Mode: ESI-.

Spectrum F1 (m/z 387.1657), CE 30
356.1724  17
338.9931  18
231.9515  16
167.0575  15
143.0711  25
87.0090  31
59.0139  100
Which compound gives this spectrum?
Composition C18H27O9-; not identified further. Estimated probability 0.99. Elutes at 3.4 min.

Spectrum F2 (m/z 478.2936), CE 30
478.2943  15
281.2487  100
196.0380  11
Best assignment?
[M-H]- of LPE 18:1, C23H46NO7P (rule-based lipid annotation). Elutes at 3.5 min.

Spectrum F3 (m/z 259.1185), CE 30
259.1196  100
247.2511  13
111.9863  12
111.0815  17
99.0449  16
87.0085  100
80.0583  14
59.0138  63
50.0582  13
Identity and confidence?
Composition C12H19O6-; not identified further. Estimated probability 0.99. Elutes at 3.5 min.

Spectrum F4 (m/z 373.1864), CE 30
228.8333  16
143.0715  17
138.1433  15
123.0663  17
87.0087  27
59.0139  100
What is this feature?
Composition C18H29O8-; not identified further. Estimated probability 0.98. Elutes at 3.5 min.

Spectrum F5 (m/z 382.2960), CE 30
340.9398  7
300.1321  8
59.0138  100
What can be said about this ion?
Composition C22H40NO4-; not identified further. Estimated probability 0.98. Elutes at 3.5 min.

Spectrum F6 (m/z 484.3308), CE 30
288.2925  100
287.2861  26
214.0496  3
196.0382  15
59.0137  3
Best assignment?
No annotation. Elutes at 3.5 min.

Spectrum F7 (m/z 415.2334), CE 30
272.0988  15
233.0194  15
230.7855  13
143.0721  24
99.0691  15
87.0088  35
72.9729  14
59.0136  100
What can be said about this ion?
Composition C21H35O8-; not identified further. Estimated probability 0.98. Elutes at 3.5 min.

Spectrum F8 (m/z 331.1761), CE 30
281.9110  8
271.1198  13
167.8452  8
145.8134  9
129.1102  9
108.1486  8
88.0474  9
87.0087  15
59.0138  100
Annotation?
Composition C16H27O7-; not identified further. Estimated probability 0.98. Elutes at 3.5 min.

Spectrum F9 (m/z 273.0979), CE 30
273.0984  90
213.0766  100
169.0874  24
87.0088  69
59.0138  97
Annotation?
Composition C12H17O7-; not identified further. Estimated probability 0.99. Elutes at 3.5 min.

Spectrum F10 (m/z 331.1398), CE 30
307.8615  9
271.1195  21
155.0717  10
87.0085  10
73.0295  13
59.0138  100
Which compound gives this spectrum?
Composition C15H23O8-; not identified further. Estimated probability 0.99. Elutes at 3.5 min.

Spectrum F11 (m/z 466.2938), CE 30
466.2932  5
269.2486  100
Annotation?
[M-H]- of LPE 17:0, C22H46NO7P (rule-based lipid annotation). Elutes at 3.5 min.

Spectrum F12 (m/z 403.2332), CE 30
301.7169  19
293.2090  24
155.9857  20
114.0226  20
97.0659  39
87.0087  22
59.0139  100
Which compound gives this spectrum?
Composition C20H35O8-; not identified further. Estimated probability 0.97. Elutes at 3.5 min.

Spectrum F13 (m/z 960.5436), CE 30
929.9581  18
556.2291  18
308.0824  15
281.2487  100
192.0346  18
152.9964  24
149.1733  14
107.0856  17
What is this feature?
Unassigned. Elutes at 3.5 min.

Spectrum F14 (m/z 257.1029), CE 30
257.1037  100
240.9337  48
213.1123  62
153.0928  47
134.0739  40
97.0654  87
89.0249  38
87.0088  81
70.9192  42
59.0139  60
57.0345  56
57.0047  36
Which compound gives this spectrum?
Composition C12H17O6-; not identified further. Estimated probability 0.99. Elutes at 3.5 min.

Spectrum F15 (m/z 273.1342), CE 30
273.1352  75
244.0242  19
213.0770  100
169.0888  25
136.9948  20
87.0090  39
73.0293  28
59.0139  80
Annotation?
Composition C13H21O6-; not identified further. Estimated probability 1.00. Elutes at 3.5 min.

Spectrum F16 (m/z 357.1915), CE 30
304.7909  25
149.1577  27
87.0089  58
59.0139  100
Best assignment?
Composition C18H29O7-; not identified further. Estimated probability 0.95. Elutes at 3.5 min.

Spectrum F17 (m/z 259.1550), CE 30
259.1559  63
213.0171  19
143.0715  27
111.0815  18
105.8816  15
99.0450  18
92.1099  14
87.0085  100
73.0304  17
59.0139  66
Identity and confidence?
Composition C13H23O5-; not identified further. Estimated probability 1.00. Elutes at 3.5 min.

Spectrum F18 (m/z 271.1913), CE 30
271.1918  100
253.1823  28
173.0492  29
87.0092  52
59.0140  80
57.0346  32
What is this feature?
Composition C15H27O4-; not identified further. Estimated probability 0.99. Elutes at 3.5 min.

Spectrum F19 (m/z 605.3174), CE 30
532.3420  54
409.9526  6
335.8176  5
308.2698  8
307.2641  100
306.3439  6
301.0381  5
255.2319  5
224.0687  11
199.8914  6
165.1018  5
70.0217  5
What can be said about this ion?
No confident match or formula. Elutes at 3.5 min.

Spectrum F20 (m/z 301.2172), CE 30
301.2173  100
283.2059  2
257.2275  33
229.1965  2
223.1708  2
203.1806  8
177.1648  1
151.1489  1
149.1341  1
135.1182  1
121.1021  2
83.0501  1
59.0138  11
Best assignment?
Composition C20H29O2-; not identified further. Estimated probability 1.00. Elutes at 3.5 min.

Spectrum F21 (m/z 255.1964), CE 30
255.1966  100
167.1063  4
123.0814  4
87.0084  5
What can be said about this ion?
Composition C15H27O3-; not identified further. Estimated probability 0.96. Elutes at 3.5 min.

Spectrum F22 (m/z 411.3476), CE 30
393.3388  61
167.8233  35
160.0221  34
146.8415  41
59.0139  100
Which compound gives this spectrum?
Unknown. Elutes at 3.5 min.

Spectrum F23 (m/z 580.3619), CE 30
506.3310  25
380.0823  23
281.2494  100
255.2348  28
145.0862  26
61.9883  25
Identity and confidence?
Composition C28H55NO9P-; not identified further. Estimated probability 0.93. Elutes at 3.5 min.

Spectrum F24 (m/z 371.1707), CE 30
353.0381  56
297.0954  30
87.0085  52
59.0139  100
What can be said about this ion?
Composition C18H27O8-; not identified further. Estimated probability 0.90. Elutes at 3.5 min.

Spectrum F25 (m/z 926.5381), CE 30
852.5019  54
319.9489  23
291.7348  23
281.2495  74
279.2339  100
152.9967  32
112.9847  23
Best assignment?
Unknown. Elutes at 3.5 min.

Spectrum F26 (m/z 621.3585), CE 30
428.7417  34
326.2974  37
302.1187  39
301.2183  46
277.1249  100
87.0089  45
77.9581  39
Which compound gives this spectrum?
Unassigned. Elutes at 3.5 min.

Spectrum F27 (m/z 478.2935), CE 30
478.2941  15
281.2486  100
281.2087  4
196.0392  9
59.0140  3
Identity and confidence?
Lipid: LPE 18:1 (C23H46NO7P, [M-H]-). Elutes at 3.6 min.

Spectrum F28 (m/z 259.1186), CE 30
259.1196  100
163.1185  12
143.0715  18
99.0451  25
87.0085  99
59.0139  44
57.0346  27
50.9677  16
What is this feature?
Composition C12H19O6-; not identified further. Estimated probability 1.00. Elutes at 3.6 min.

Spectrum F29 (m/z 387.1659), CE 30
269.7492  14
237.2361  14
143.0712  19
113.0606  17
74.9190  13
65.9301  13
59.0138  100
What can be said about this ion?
Composition C18H27O9-; not identified further. Estimated probability 0.98. Elutes at 3.6 min.

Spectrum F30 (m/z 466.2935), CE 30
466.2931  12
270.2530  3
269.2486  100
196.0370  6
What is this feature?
Lipid: LPE 17:0 (C22H46NO7P, [M-H]-). Elutes at 3.6 min.

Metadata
Sample origin: Caenorhabditis elegans
MS platform: Thermo Orbitrap ID-X Tribrid
Study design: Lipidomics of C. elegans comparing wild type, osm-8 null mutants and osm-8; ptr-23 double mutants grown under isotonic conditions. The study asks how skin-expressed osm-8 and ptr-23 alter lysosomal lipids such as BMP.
Sample: genotype: osm-8(dr170) ptr-23(dr180) double mutant; medium: NGM plates with OP50, 51 mM NaCl; method: negative mode lipidomics, C18; time: day 1 adult; material: whole worms (day 1 adults)
Project: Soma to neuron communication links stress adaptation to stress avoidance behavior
